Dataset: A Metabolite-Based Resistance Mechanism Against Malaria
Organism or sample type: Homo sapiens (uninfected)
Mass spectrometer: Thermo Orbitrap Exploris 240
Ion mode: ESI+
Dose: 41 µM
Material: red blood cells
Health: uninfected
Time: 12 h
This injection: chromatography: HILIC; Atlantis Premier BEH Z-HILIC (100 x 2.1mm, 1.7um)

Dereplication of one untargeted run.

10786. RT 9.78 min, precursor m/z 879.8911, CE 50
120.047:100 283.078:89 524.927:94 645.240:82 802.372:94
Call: No annotation.

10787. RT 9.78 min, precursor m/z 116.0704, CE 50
70.065:100[C4H8N+ pyrrolinium (proline/pyrrolidine immonium)] 72.081:15[C4H10N+ (loss of CO2)] 73.084:6 98.096:11 116.071:31[C5H10NO2+ (precursor)]
Call: Proline, O=C(O)C1CCCN1; C5H9NO2, [M+H]+. No standard was run. Likely class: Carboxylic acids and derivatives.
Candidates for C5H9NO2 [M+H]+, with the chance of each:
- Proline, O=C(O)C1CCCN1, p=0.95
- something else, p=0.05

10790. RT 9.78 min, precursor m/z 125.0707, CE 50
50.011:30 75.982:29 107.061:100[C6H7N2+ (loss of H2O)] 125.071:66[C6H9N2O+ (precursor)]
Call: Ion C6H9N2O+, likely [M+H]+ of C6H8N2O; structure open.
Candidates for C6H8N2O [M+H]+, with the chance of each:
- 4-aminopyridine-3-methanol, Nc1ccncc1CO, p=0.13
- (2-amino-3-pyridinyl)methanol, Nc1ncccc1CO, p=0.06
- 1H-1,4-diazepin-6-ylmethanol, OCC1=CNC=CN=C1, p=0.04
- something else, p=0.77
